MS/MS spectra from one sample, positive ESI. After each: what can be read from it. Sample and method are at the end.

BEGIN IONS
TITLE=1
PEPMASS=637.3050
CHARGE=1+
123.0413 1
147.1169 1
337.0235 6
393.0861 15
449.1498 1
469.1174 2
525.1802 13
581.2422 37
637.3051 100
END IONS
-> C29H49O15+ fits the precursor and fragments; [M+H]+ of C29H48O15. Structure not assigned. RT 8.5 min.
Peaks:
- m/z 637.3051 C29H49O15+ (precursor)
- m/z 581.2422 C25H41O15+ (C4H8 lost)
- m/z 525.1802 C21H33O15+
- m/z 469.1174 C17H25O15+
- m/z 393.0861 C11H21O15+
- m/z 337.0235 C7H13O15+

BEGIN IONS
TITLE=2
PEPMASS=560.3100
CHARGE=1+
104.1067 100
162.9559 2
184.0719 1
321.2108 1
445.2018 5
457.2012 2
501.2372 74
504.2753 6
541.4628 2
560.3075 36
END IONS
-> Lipid LPC 18:1 (C26H52NO7P, [M+K]+); chains and positions are not fixed. RT 7.9 min.
Peaks:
- m/z 560.3075 C26H52KNO7P+ (precursor)
- m/z 501.2372 C23H43KO7P+ (C3H9N lost)
- m/z 104.1067 C5H14NO+

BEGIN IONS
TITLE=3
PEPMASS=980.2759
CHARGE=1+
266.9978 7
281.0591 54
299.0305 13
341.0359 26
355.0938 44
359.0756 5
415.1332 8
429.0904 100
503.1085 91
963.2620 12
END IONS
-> Likely formula C45H51NO22 ([M+Na]+, ion C45H51NNaO22+). RT 24.7 min.
Peaks:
- m/z 415.1332 C29H19O3+
- m/z 359.0756 C18H15O8+
- m/z 355.0938 C21H16NaO4+
- m/z 266.9978 C7H7O11+

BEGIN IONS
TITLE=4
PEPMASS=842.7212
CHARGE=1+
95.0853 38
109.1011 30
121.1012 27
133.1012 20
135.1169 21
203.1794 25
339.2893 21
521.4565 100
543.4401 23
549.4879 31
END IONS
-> Likely formula C53H92O6 ([M+NH4]+, ion C53H96NO6+). Class: Glycerolipids. RT 26.6 min.
Peaks:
- m/z 549.4879 C35H65O4+
- m/z 543.4401 C35H59O4+
- m/z 521.4565 C33H61O4+
- m/z 339.2893 C21H39O3+
- m/z 203.1794 C15H23+
- m/z 135.1169 C10H15+
- m/z 133.1012 C10H13+
- m/z 121.1012 C9H13+
- m/z 109.1011 C8H13+
- m/z 95.0853 C7H11+

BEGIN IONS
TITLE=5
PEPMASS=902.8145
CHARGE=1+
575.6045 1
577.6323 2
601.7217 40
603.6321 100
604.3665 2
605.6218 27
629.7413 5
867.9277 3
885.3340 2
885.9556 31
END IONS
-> The ion is C57H108NO6+. RT 28.3 min.
Peaks:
- m/z 605.6218 C41H81O2+

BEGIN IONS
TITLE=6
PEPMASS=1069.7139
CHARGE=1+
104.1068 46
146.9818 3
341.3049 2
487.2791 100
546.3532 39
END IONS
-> The ion is C52H108N2NaO14P2+. Class: Glycerophospholipids. RT 9.2 min.
Peaks:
- m/z 104.1068 C5H14NO+

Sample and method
MS platform: LTQ Velos ETD
Study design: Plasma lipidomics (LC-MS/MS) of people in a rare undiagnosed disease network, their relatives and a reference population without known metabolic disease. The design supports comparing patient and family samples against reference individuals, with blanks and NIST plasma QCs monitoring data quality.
Run type: pooled QC
Method: LC-MS/MS lipidomics positive mode
Project: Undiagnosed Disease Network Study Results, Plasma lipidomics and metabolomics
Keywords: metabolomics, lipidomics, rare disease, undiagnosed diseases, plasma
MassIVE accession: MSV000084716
